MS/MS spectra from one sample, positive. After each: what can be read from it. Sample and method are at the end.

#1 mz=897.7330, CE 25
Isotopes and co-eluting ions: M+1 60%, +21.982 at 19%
81.0707;10 C6H9+
95.0863;9 C7H11+
109.1017;6 C8H13+
313.2763;6 C19H37O3+
575.5064;18 C37H67O4+
576.5098;22 C39H69K+•
599.5049;9
600.5096;13
624.5096;9
897.7415;100 C55H102KO6+ (precursor)
Ion formula probably C55H102KO6+. It comes off at 1264 s.

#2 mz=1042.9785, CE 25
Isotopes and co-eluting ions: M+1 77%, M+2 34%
81.0708;19 C6H9+
83.0865;15 C6H11+
95.0864;21 C7H11+
109.1020;14 C8H13+
575.5054;94
603.5373;44 C39H71O4+
743.6940;100 C49H91O4+
745.7098;63 C49H93O4+
769.7097;59 C51H93O4+
771.7258;35 C51H95O4+
Ion formula probably C67H128NO6+. It comes off at 1087 s.

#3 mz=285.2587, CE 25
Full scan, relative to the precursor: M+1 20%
95.0865;3 C7H11+ (loss of C14H22)
109.1020;5 C8H13+ (loss of C13H20)
123.1175;5 C9H15+ (loss of C12H18)
161.1331;3 C12H17+ (loss of C9H16)
189.1647;3 C14H21+ (loss of C7H12)
201.1648;4 C15H21+ (loss of C6H12)
203.1802;6 C15H23+ (loss of C6H10)
215.1803;4 C16H23+ (loss of C5H10)
229.1961;7 C17H25+ (loss of C4H8)
285.2587;100 C21H33+ (precursor)
Ion formula C21H33+; adduct and structure open. It comes off at 1087 s.

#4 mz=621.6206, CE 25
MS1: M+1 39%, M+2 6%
83.0867;6 C6H11+
85.1021;75 C6H13+
95.0868;5 C7H11+
97.1022;6 C7H13+
99.1178;10 C7H15+
109.1025;5 C8H13+
113.1336;6 C8H17+
127.1487;4 C9H19+
141.1648;3 C10H21+
621.6221;100 C41H81O3+ (precursor)
Precursor ion composition C41H81O3+; no structure assigned. It comes off at 1087 s.

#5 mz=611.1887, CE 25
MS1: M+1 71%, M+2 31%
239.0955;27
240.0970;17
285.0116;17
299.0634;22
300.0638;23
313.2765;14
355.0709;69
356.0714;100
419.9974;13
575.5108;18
Unassigned. It comes off at 1318 s.

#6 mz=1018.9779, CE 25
81.0709;15 C6H9+
95.0865;20 C7H11+
109.1020;16 C8H13+
577.5210;68
605.5524;37
633.5829;19
689.6494;16 C45H85O4+
717.6790;44 C47H89O4+
719.6942;100 C47H91O4+
745.7094;87
[M+NH4]+ of TG 62:1, C65H124O6 (rule-based lipid annotation). It comes off at 1099 s.

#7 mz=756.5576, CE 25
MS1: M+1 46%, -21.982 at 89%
86.0973;8 C5H12N+
184.0741;100 C5H15NO4P+
phosphatidylcholine; PC 34:3; C42H78NO8P; [M+H]+. It comes off at 1256 s.

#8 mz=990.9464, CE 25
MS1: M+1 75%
81.0708;12 C6H9+
95.0864;16 C7H11+
97.1019;12 C7H13+
577.5210;73
605.5530;47 C39H73O4+
633.5842;18 C41H77O4+
661.6151;18
689.6467;51 C45H85O4+
691.6628;100 C45H87O4+
717.6782;75 C47H89O4+
Ion formula C63H124NO6+; adduct and structure open. Likely class: Glycerolipids. It comes off at 1089 s.

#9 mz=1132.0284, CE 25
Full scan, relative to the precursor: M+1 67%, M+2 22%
603.5375;3
605.5435;3
606.5464;2
625.5197;6 C39H70NaO4+
827.7877;4 C53H104NaO4+
829.7955;3
830.7962;5
831.8011;5
849.7701;8 C55H102NaO4+
1132.0262;100 C73H136NaO6+ (precursor)
Ion formula probably C73H136NaO6+. It comes off at 1112 s.

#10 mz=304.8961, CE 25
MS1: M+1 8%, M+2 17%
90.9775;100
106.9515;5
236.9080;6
Unknown. It comes off at 1269 s.

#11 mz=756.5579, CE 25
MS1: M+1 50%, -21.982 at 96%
168.0517;4
184.0739;100 C5H15NO4P+
483.3711;6
756.5475;8
PC 34:3, C42H78NO8P, [M+H]+; phosphatidylcholine by its class-specific fragments. It comes off at 1435 s.

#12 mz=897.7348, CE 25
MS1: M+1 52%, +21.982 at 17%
81.0708;20 C6H9+
93.0707;8 C7H9+
95.0865;18 C7H11+
109.1021;12 C8H13+
121.1018;9 C9H13+
123.1176;8 C9H15+
575.5032;10
576.5128;15
600.5088;9
897.7347;100 C55H102KO6+ (precursor)
Ion formula probably C55H102KO6+. It comes off at 1235 s.

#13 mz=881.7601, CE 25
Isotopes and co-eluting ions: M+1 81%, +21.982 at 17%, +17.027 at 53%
97.9701;3
577.5211;6
579.5376;5
580.5409;7
599.5053;8 C37H68NaO4+
603.5337;3
607.5677;3 C37H76NaO4+
608.5752;3
625.5203;7 C39H70NaO4+
881.7588;100 C55H102NaO6+ (precursor)
Ion C55H102NaO6+, likely [M+Na]+ of C55H102O6; structure open. It comes off at 1378 s.

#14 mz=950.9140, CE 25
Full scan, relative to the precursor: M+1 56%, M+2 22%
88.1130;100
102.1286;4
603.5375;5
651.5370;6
Ion formula C60H120NO6+; adduct and structure open. It comes off at 1114 s.

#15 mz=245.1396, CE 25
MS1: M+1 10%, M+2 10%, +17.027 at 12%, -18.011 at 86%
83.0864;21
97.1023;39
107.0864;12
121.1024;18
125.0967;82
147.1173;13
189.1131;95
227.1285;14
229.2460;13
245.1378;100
Not annotated. It comes off at 1334 s.

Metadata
Acquired on: Thermo Q Exactive Plus Orbitrap
Study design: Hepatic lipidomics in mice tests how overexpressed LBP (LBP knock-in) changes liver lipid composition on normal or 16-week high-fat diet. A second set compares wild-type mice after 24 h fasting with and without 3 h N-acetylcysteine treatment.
Run type: pooled QC
Method: positive mode, reversed phase C18
Sample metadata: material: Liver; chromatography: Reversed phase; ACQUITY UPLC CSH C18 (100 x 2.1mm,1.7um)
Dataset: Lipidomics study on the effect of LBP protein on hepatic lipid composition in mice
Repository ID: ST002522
